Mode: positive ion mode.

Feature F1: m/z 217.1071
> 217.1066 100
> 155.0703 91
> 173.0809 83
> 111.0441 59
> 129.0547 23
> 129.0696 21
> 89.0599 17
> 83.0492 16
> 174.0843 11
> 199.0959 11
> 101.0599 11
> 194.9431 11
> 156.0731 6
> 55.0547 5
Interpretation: The ion is C10H17O5+. (p = 0.99). It comes off at 2.9 min.

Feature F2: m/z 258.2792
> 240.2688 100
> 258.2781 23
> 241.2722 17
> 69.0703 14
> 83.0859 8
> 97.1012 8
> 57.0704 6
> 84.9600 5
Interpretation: C16H36NO+; most likely C16H35NO as [M+H]+. No structure assigned. (p = 0.99). It comes off at 4.2 min.
Structure candidates for C16H35NO [M+H]+, most likely first: 1-aminohexadecan-2-ol, CCCCCCCCCCCCCCC(O)CN 22% | CCCCCCCCCCCCC(O)CCCN (in silico) 3% | none of these 75%

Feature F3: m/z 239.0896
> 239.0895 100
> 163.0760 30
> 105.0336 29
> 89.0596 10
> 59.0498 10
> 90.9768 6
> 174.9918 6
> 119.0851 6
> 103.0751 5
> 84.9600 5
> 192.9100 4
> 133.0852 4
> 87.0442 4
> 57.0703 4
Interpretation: The ion is C10H16NaO5+. This ion alone may not settle the call. (p = 0.95). It comes off at 4.5 min.

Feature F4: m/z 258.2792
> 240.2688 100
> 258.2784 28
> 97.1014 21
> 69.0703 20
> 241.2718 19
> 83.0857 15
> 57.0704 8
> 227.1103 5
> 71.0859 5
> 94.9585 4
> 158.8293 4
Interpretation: Assigned ions: 240.2688 C16H34N+, 97.1014 C7H13+, 69.0703 C5H9+. C16H36NO+; most likely C16H35NO as [M+H]+. No structure assigned. (p = 0.98). It comes off at 4.6 min.
Structure candidates for C16H35NO [M+H]+, most likely first: 1-aminohexadecan-2-ol, CCCCCCCCCCCCCCC(O)CN 22% | CCCCCCCCCCCCC(O)CCCN (in silico) 3% | none of these 75%

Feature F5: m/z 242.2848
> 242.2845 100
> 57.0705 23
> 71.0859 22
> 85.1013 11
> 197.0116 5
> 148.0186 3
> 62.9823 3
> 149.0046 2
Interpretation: The ion is C16H36N+. Class: Organonitrogen compounds. (p = 1.00). It comes off at 4.8 min.

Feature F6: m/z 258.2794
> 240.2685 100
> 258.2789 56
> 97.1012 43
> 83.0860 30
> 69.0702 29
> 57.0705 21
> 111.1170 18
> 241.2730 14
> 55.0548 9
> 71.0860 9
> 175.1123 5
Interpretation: Peaks explained: 240.2685 C16H34N+, 111.1170 C8H15+, 97.1012 C7H13+, 83.0860 C6H11+, 69.0702 C5H9+, 57.0705 C4H9+. C16H36NO+; most likely C16H35NO as [M+H]+. No structure assigned. (p = 0.98). It comes off at 4.8 min.
Structure candidates for C16H35NO [M+H]+, most likely first: 1-aminohexadecan-2-ol, CCCCCCCCCCCCCCC(O)CN 22% | CCCCCCCCCCCCC(O)CCCN (in silico) 3% | none of these 75%

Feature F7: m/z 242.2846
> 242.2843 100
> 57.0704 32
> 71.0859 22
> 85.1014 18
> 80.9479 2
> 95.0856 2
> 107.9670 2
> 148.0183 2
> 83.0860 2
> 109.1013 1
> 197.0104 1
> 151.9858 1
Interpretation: Assigned ions: 85.1014 C6H13+, 71.0859 C5H11+, 57.0704 C4H9+. The ion is C16H36N+. Class: Organonitrogen compounds. (p = 1.00). It comes off at 5.0 min.

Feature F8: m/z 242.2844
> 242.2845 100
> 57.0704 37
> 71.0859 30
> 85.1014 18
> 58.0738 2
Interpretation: The ion is C16H36N+. Class: Organonitrogen compounds. (p = 1.00). It comes off at 5.3 min.

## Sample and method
Mass spectrometer: Q Exactive
This injection: run type: blank
Title: ONR RatStudy
Tags: Sleep Deprivation
MassIVE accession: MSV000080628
